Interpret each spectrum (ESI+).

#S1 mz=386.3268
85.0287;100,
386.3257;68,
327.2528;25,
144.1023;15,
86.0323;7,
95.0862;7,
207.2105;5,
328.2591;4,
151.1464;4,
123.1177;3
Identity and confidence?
Fragments are those of a acylcarnitine. Mass fits CAR 15:0, C22H43NO4, as [M+H]+. Observed at 387 s.
Annotated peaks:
- 85.0287 = C4H5O2+
- 95.0862 = C7H11+
- 144.1023 = C7H14NO2+
- 207.2105 = C15H27+
- 327.2528 = C19H35O4+ (loss of C3H9N)
- 386.3257 = precursor

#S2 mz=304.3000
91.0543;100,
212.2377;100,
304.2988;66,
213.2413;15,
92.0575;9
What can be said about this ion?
[M]+ of C21H38N: Benzododecinium, CCCCCCCCCCCC[N+](C)(C)Cc1ccccc1, or an isomer much like it. Class: Benzene and substituted derivatives. Confidence 0.96. Observed at 396 s.
Annotated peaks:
- 91.0543 = C7H7+
- 212.2377 = C14H30N+ (loss of C7H8)
- 304.2988 = precursor
Chance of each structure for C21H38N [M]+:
- Benzododecinium, CCCCCCCCCCCC[N+](C)(C)Cc1ccccc1, p=0.96
- none of these, p=0.04

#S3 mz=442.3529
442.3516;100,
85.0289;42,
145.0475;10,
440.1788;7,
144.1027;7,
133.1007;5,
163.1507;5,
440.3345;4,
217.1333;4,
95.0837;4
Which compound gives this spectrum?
Level 3: CAR 18:1;O | C25H47NO5 | [M+H]+. Observed at 396 s.
Annotated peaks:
- 85.0289 = C4H5O2+
- 133.1007 = C10H13+
- 144.1027 = C7H14NO2+
- 442.3516 = precursor

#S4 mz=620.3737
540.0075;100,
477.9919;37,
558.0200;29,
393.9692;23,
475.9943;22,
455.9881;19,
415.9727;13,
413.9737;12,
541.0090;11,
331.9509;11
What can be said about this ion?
Unassigned. Observed at 402 s.

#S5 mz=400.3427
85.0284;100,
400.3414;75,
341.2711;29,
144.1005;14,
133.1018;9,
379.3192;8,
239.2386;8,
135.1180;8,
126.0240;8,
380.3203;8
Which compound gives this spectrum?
[M+H]+ of CAR 16:0, C23H45NO4 (rule-based lipid annotation). Observed at 410 s.
Annotated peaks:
- 85.0284 = C4H5O2+
- 133.1018 = C10H13+
- 400.3414 = precursor

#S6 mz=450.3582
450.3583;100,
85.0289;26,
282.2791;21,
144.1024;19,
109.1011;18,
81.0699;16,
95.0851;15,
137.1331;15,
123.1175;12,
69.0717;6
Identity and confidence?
[M+H]+ of CAR 20:3, C27H47NO4 (rule-based lipid annotation). Observed at 412 s.
Annotated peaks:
- 81.0699 = C6H9+
- 85.0289 = C4H5O2+
- 95.0851 = C7H11+
- 109.1011 = C8H13+
- 123.1175 = C9H15+
- 137.1331 = C10H17+
- 144.1024 = C7H14NO2+
- 282.2791 = C18H36NO+
- 450.3583 = precursor

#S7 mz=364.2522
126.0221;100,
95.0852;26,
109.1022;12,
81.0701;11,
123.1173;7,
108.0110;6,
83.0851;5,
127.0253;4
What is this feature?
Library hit: Tau-C16:0; C18H37NO4S; [M+H]+; CCCCCCCCCCCCCCCC(=O)NCCS(=O)(=O)O. Branching and double-bond position are not determined by this spectrum. Class: Fatty Acyls. Observed at 423 s.
Annotated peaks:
- 81.0701 = C6H9+
- 83.0851 = C6H11+
- 95.0852 = C7H11+
- 108.0110 = C2H6NO2S+
- 109.1022 = C8H13+
- 123.1173 = C9H15+
- 126.0221 = C2H8NO3S+

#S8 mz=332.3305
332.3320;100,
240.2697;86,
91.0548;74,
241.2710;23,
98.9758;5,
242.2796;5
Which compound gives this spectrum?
[M]+ of C23H42N: Benzyl-dimethyl-tetradecylammonium, CCCCCCCCCCCCCC[N+](C)(C)Cc1ccccc1, or an isomer much like it. Confidence 0.97. Observed at 433 s.
Annotated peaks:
- 91.0548 = C7H7+
- 240.2697 = C16H34N+ (loss of C7H8)
- 332.3320 = precursor
Chance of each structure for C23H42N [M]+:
- Benzyl-dimethyl-tetradecylammonium, CCCCCCCCCCCCCC[N+](C)(C)Cc1ccccc1, p=0.97
- none of these, p=0.03

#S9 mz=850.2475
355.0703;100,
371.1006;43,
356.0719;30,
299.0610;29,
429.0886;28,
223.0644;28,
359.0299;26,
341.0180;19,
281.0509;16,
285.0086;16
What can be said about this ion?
No confident match or formula. Observed at 635 s.

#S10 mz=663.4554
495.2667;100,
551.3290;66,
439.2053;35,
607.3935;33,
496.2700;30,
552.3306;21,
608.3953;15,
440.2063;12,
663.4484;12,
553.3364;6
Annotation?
Tris(2,4-di-tert-butylphenyl)phosphate, C42H63O4P, [M+H]+, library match (level 2). SMILES CC(C)(C)c1ccc(OP(=O)(Oc2ccc(C(C)(C)C)cc2C(C)(C)C)Oc2ccc(C(C)(C)C)cc2C(C)(C)C)c(C(C)(C)C)c1. Observed at 689 s.
Annotated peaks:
- 439.2053 = C26H32O4P+
- 495.2667 = C30H40O4P+
- 551.3290 = C34H48O4P+
- 607.3935 = C38H56O4P+ (loss of C4H8)
- 663.4484 = precursor

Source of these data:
Source: Acinonyx jubatus
Instrument: maXis
Method: C18 positive ESI maXis
Health: healthy
Treatment: original diet (Special Beef)
Material: feces
Study: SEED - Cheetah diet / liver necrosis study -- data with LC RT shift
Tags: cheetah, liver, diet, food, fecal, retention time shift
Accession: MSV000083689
